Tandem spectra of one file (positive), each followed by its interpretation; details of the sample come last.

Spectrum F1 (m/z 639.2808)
strong (>30%): 86.0966 [C5H12N+] 120.0809 [C8H10N+]
medium (5-30%): 146.0273 [C5H8NO2S+] 169.1331 [C9H17N2O+] 171.0770 [C7H11N2O3+] 191.0481 [C6H11N2O3S+] 203.1179 [C12H15N2O+] 221.1287 [C12H17N2O2+] 222.0872 [C10H12N3O3+] 233.1649 [C14H21N2O+] 249.1240 [C13H17N2O3+] 270.1449 [C12H20N3O4+] 318.1452 639.2808 [C28H43N6O9S+ (precursor)]
Assignment: Ion C28H43N6O9S+, likely [M+H]+ of C28H42N6O9S; structure open. (p = 0.96). Observed at 143 s.

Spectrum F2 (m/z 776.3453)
strong (>30%): 136.0758 [C8H10NO+] 197.1286 [C10H17N2O2+] 203.1027 [C8H15N2O4+] 340.1506 [C15H22N3O6+] 411.1878
medium (5-30%): 86.0966 [C5H12N+] 88.0394 [C3H6NO2+] 159.0766 [C6H11N2O3+] 225.1236 [C11H17N2O3+] 366.1664 383.1927
weak (<5%): 312.1558 546.2568 574.2510
Assignment: Ion C35H50N7O13+, likely [M+H]+ of C35H49N7O13; structure open. Likely class: Polypeptides. (p = 0.93). Observed at 143 s.
Ranked candidates for C35H49N7O13 [M+H]+: 10% CC(C)CC(NC(=O)C1CCC(=O)N1)C(=O)NC(CC(=O)O)C(=O)NC(C)C(=O)NC(Cc1ccc(O)cc1)C(=O)N1CCCC1C(=O)NC(CO)C(=O)O (in silico); 90% other

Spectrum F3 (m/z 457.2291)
strong (>30%): 86.0965 [C5H12N+] 102.0550 [C4H8NO2+] 197.0920 [C9H13N2O3+]
medium (5-30%): 84.0445 [C4H6NO+] 127.0866 [C6H11N2O+] 132.1017 [C6H14NO2+] 155.0816 [C7H11N2O2+] 197.1284 [C10H17N2O2+] 229.1546 [C11H21N2O3+] 243.1334 [C11H19N2O4+] 247.1109 298.1393 [C13H20N3O5+] 326.1349 [C14H20N3O6+]
weak (<5%): 183.1495
Assignment: Ion C20H33N4O8+, likely [M+H]+ of C20H32N4O8; structure open. (p = 0.91). Observed at 144 s.

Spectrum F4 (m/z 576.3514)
strong (>30%): 110.0714 [C5H8N3+] 116.0706 [C5H10NO2+] 178.1340 [C10H16N3+] 183.1493 [C10H19N2O+] 211.1443 [C11H19N2O2+] 223.1556 [C11H19N4O+] 251.1503 [C12H19N4O2+] 326.2074 [C16H28N3O4+]
medium (5-30%): 86.0966 [C5H12N+] 147.0764 [C5H11N2O3+] 244.1292 [C10H18N3O4+] 245.1324 [C19H17+] 461.2872 [C23H37N6O4+] 576.3509 [C28H46N7O6+ (precursor)]
Assignment: Ion C28H46N7O6+, likely [M+H]+ of C28H45N7O6; structure open. Likely class: Polypeptides. (p = 0.98). Observed at 144 s.
Ranked candidates for C28H45N7O6 [M+H]+: 30% CC(C)CC(NC(=O)C1CCCN1C(=O)C(CC(C)C)NC(=O)C(N)Cc1cnc[nH]1)C(=O)N1CCCC1C(=O)O; 4% CC(C)CC(N)C(=O)NC(Cc1cnc[nH]1)C(=O)N1CCCC1C(=O)NC(CC(C)C)C(=O)N1CCCC1C(=O)O (in silico); 66% other

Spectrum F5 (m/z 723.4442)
strong (>30%): 244.1293 [C10H18N3O4+]
medium (5-30%): 86.0966 [C5H12N+] 143.1181 [C7H15N2O+] 147.0764 [C5H11N2O3+] 169.1337 [C9H17N2O+] 171.1129 [C8H15N2O2+] 197.1287 [C10H17N2O2+] 211.1443 [C11H19N2O2+] 227.1028 [C10H15N2O4+] 268.1656 [C13H22N3O3+] 381.2503 440.2503 [C20H34N5O6+]
weak (<5%): 284.1965 [C14H26N3O3+] 480.3171
Assignment: Ion C34H59N8O9+, likely [M+H]+ of C34H58N8O9; structure open. (p = 0.95). Observed at 145 s.

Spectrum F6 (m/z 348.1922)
strong (>30%): 98.0965 [C6H12N+] 146.0965 [C10H12N+] 245.1650 [C15H21N2O+]
medium (5-30%): 120.0808 [C8H10N+] 174.1280 [C12H16N+] 249.1235 [C13H17N2O3+ (loss of C5H9NO)] 273.1599 [C16H21N2O2+ (loss of C2H5NO2)]
weak (<5%): 81.0701 102.0550 105.0699 144.0809 217.1705 325.1132 348.1937 [C18H26N3O4+ (precursor)]
Assignment: Ion C18H26N3O4+, likely [M+H]+ of C18H25N3O4; structure open. (p = 0.75). Observed at 145 s.

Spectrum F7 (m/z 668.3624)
strong (>30%): 212.1031 [C9H14N3O3+] 229.1548 [C11H21N2O3+] 440.2511
medium (5-30%): 167.0816 [C8H11N2O2+] 184.1083 [C8H14N3O2+] 195.0766 [C9H11N2O3+] 201.1233 [C9H17N2O3+] 309.1444 [C15H21N2O5+]
weak (<5%): 86.0965 [C5H12N+] 125.0709 183.1492 [C10H19N2O+] 245.1135 264.1342 326.1705
Assignment: Ion C30H50N7O10+, likely [M+H]+ of C30H49N7O10; structure open. Likely class: Peptidomimetics. (p = 0.98). Observed at 147 s.

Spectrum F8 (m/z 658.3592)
strong (>30%): 84.0809 [C5H10N+] 127.0866 [C6H11N2O+] 147.0764 [C5H11N2O3+] 155.0815 [C7H11N2O2+] 183.1492 [C10H19N2O+] 211.1442 [C11H19N2O2+] 229.1547 [C11H21N2O3+] 357.2134 [C16H29N4O5+]
medium (5-30%): 86.0965 [C5H12N+] 120.0808 [C8H10N+] 130.0499 [C5H8NO3+] 217.1339 [C13H17N2O+] 260.1602 [C11H22N3O4+] 284.1390 [C16H18N3O2+]
Assignment: Ion C32H48N7O8+, likely [M+H]+ of C32H47N7O8; structure open. Likely class: Polypeptides. (p = 0.99). Observed at 152 s.

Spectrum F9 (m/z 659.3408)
strong (>30%): 120.0808 [C8H10N+] 141.1022 [C7H13N2O+] 169.0973 [C8H13N2O2+] 199.1078 [C9H15N2O3+] 227.1028 [C10H15N2O4+] 344.1820 [C15H26N3O6+]
medium (5-30%): 183.1129 [C9H15N2O2+] 217.1338 [C13H17N2O+] 229.1184 [C10H17N2O4+] 245.1327 [C19H17+] 298.1560 [C17H20N3O2+] 316.1655 [C17H22N3O3+] 491.2503 [C24H35N4O7+] 659.3405 [C32H47N6O9+ (precursor)]
Assignment: Ion C32H47N6O9+, likely [M+H]+ of C32H46N6O9; structure open. Likely class: Carboxylic acids and derivatives. (p = 0.98). Observed at 157 s.
Ranked candidates for C32H46N6O9 [M+H]+: 23% CC(N)C(=O)N1CCCC1C(=O)NC(Cc1ccccc1)C(=O)N1CCCC1C(=O)NC(CCC(=O)O)C(=O)NC(C(=O)O)C(C)C (in silico); 77% other

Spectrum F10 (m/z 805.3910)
strong (>30%): 527.2828
medium (5-30%): 84.0446 [C4H6NO+] 98.0601 [C5H8NO+] 101.0710 [C4H9N2O+] 115.0867 [C5H11N2O+] 118.0863 [C5H12NO2+] 126.0550 [C6H8NO2+] 198.1237 [C9H16N3O2+] 226.1189 [C10H16N3O3+] 251.1217 315.1662 323.1711 428.2152 430.2297
Assignment: Ion C37H57N8O10S+, likely [M+H]+ of C37H56N8O10S; structure open. (p = 0.93). Observed at 157 s.
Ranked candidates for C37H56N8O10S [M+H]+: 19% CSCCC(N)C(=O)NC(Cc1ccccc1)C(=O)N1CCCC1C(=O)N1CCCC1C(=O)NC(CCC(N)=O)C(=O)NC(CO)C(=O)NC(C(=O)O)C(C)C (in silico); 81% other

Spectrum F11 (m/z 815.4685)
strong (>30%): 244.1295 [C10H18N3O4+]
medium (5-30%): 136.0758 [C8H10NO+] 147.0766 [C5H11N2O3+] 169.1337 [C9H17N2O+] 197.1285 [C10H17N2O2+] 227.1036 235.1444 [C13H19N2O2+] 245.1328 263.1391 [C14H19N2O3+] 440.2505
weak (<5%): 130.0500 [C5H8NO3+] 211.1443 [C11H19N2O2+] 360.1914 [C19H26N3O4+] 572.3444
Assignment: Ion C40H63N8O10+, likely [M+H]+ of C40H62N8O10; structure open. (p = 0.95). Observed at 158 s.

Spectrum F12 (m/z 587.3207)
strong (>30%): 127.0867 [C6H11N2O+] 155.0816 [C7H11N2O2+] 183.1493 [C10H19N2O+] 211.1443 [C11H19N2O2+] 286.1761 [C13H24N3O4+]
medium (5-30%): 86.0966 [C5H12N+] 120.0808 [C8H10N+] 189.1236 [C8H17N2O3+] 217.1332 [C13H17N2O+] 245.1292 [C14H17N2O2+] 284.1400 [C16H18N3O2+] 302.1505 [C16H20N3O3+] 433.2427 587.3229 [C29H43N6O7+ (precursor)]
Assignment: Ion C29H43N6O7+, likely [M+H]+ of C29H42N6O7; structure open. Likely class: Polypeptides. (p = 1.00). Observed at 161 s.
Ranked candidates for C29H42N6O7 [M+H]+: 13% CC(C)CC(NC(=O)C1CCCN1C(=O)C(Cc1ccccc1)NC(=O)C1CCCN1C(=O)CN)C(=O)NCC(=O)O (in silico); 6% CCC(C)C(NC(=O)C1CCCN1C(=O)C(Cc1ccccc1)NC(=O)C1CCCN1C(=O)CN)C(=O)NCC(=O)O (in silico); 81% other

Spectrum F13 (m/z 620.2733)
strong (>30%): 217.1338 [C13H17N2O+] 245.1286 [C14H17N2O2+]
medium (5-30%): 116.0706 [C5H10NO2+] 120.0808 [C8H10N+] 167.0817 [C8H11N2O2+] 185.0922 [C8H13N2O3+] 233.0956 261.0904 263.1391 [C14H19N2O3+] 340.1333 360.1920
weak (<5%): 102.0550 136.0757 358.1430
Assignment: Ion C29H42N5O8S+, likely [M+H]+ of C29H41N5O8S; structure open. (p = 1.00). Observed at 162 s.
Ranked candidates for C29H41N5O8S [M+H]+: 23% CSCCC(NC(=O)C(N)CCC(=O)O)C(=O)N1CCCC1C(=O)NC(Cc1ccccc1)C(=O)N1CCCC1C(=O)O (in silico); 77% other

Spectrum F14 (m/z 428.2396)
strong (>30%): 86.0966 [C5H12N+] 116.0707 [C5H10NO2+]
medium (5-30%): 172.0969 [C8H14NO3+] 200.0918 [C9H14NO4+] 229.1549 [C11H21N2O3+] 313.1756 [C15H25N2O5+]
weak (<5%): 101.0235 154.0863
Assignment: Ion C20H34N3O7+, likely [M+H]+ of C20H33N3O7; structure open. Likely class: Carboxylic acids and derivatives. (p = 1.00). Observed at 162 s.
Ranked candidates for C20H33N3O7 [M+H]+: 13% CCC(C)C(NC(=O)C(NC(=O)CCC(=O)O)C(C)C)C(=O)N1CCCC1C(=O)O (in silico); 10% CC(C)CC(NC(=O)C(NC(=O)CCC(=O)O)C(C)C)C(=O)N1CCCC1C(=O)O (in silico); 77% other

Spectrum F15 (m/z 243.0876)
strong (>30%): 243.0878 [C12H11N4O2+ (precursor)]
medium (5-30%): 172.0871 [C10H10N3+ (loss of C2HNO2)] 216.0770 [C11H10N3O2+ (loss of HCN)]
weak (<5%): 86.0965 170.0713 174.1025 190.0972 198.0662 [C11H8N3O+ (loss of CH3NO)] 200.0820 [C11H10N3O+ (loss of HNCO)] 218.0921
Assignment: C12H10N4O2, seen as [M+H]+. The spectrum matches lumichrome, Cc1cc2nc3[nH]c(=O)[nH]c(=O)c3nc2cc1C (MSI level 2). Stereochemistry is not determined. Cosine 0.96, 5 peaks. Observed at 163 s.

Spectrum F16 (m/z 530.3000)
strong (>30%): 120.0808 [C8H10N+] 127.0867 [C6H11N2O+] 155.0816 [C7H11N2O2+] 217.1339 [C13H17N2O+] 229.1549 [C11H21N2O3+] 286.1758 [C13H24N3O4+] 530.2973 [C27H40N5O6+ (precursor)]
medium (5-30%): 86.0966 [C5H12N+] 183.1490 [C10H19N2O+] 245.1287 [C14H17N2O2+] 268.1659 [C13H22N3O3+] 302.1499 [C16H20N3O3+] 383.2289 [C18H31N4O5+] 387.2395 [C21H31N4O3+]
Assignment: Ion C27H40N5O6+, likely [M+H]+ of C27H39N5O6; structure open. Likely class: Polypeptides. (p = 0.97). Observed at 164 s.
Ranked candidates for C27H39N5O6 [M+H]+: 30% CCC(C)C(NC(=O)C1CCCN1C(=O)CNC(=O)C1CCCN1C(=O)C(N)Cc1ccccc1)C(=O)O; 7% CC(C)CC(NC(=O)C1CCCN1C(=O)CNC(=O)C1CCCN1C(=O)C(N)Cc1ccccc1)C(=O)O (in silico); 63% other

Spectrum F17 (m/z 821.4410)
strong (>30%): 169.1336 [C9H17N2O+] 215.1393 [C10H19N2O3+] 437.2033
medium (5-30%): 86.0966 [C5H12N+] 127.0867 [C6H11N2O+] 155.0816 [C7H11N2O2+] 197.1285 [C10H17N2O2+] 272.1605 [C12H22N3O4+] 338.1346 [C15H20N3O6+] 385.2447 409.2084 550.2872 581.3654 607.3095 [C28H43N6O9+]
Assignment: Ion C38H61N8O12+, likely [M+H]+ of C38H60N8O12; structure open. (p = 0.90). Observed at 166 s.
Ranked candidates for C38H60N8O12 [M+H]+: 20% CC(C)CC(NC(=O)C(NC(=O)C1CCCN1C(=O)C(CCC(=O)O)NC(=O)C1CCC(=O)N1)C(C)C)C(=O)NCC(=O)N1CCCC1C(=O)NC(C(=O)O)C(C)C (in silico); 80% other

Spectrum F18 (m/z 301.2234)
strong (>30%): 158.0926 [C6H12N3O2+] 301.2232 [C14H29N4O3+ (precursor)]
medium (5-30%): 112.0870 [C5H10N3+] 115.0866 [C5H11N2O+] 116.0706 [C5H10NO2+] 175.1190 [C6H15N4O2+] 242.1752 [C13H24NO3+ (loss of CH5N3)] 284.1966 [C14H26N3O3+ (loss of NH3)]
weak (<5%): 113.0710 [C5H9N2O+] 114.1027 [C5H12N3+] 127.1116 [C8H15O+] 130.0976 [C5H12N3O+] 144.1384 [C8H18NO+] 241.1913 [C13H25N2O2+ (loss of CH4N2O)]
Assignment: Ion C14H29N4O3+, likely [M+H]+ of C14H28N4O3; structure open. Likely class: Carboxylic acids and derivatives. (p = 0.99). Observed at 171 s.

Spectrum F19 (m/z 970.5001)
strong (>30%): 86.0966 [C5H12N+] 125.0710 [C6H9N2O+] 159.0919 [C10H11N2+] 185.1650 [C10H21N2O+] 213.1595 [C11H21N2O2+] 228.1346 [C10H18N3O3+] 256.1446 [C15H18N3O+] 284.1406 399.1668 644.3045
medium (5-30%): 87.0554 [C3H7N2O+] 130.0652 [C9H8N+] 244.0929 [C9H14N3O5+] 527.2256
Assignment: Ion C45H68N11O13+, likely [M+H]+ of C45H67N11O13; structure open. Likely class: Polypeptides. (p = 0.92). Observed at 172 s.

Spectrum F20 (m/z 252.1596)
strong (>30%): 121.0648 [C8H9O+]
medium (5-30%): 138.0913 [C8H12NO+] 252.1594 [C14H22NO3+ (precursor)]
weak (<5%): 91.0542 [C7H7+] 93.0700 [C7H9+] 103.0542 [C8H7+] 114.0914 [C6H12NO+] 164.0706 [C9H10NO2+ (loss of C5H12O)] 192.1021 234.1491 [C14H20NO2+ (loss of H2O)]
Assignment: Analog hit: 3-hydroxypentanoyl tyramine | CCC(O)CC(=O)NCCc1ccc(O)cc1 | [M+H]+ | delta +14.0157 | +CH2. Formula C14H21NO3, [M+H]+. Most simply one more CH2 (methylated form or homolog), position undetermined. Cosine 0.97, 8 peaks. Observed at 173 s.

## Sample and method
Sample origin: Bacillus cereus
Instrument: Q Exactive
Preparation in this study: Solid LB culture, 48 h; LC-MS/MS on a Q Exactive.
Genotype: tasA mutant
Time: 48 h
Medium: LB agar
Strain: AH187
Data set: Baccereus
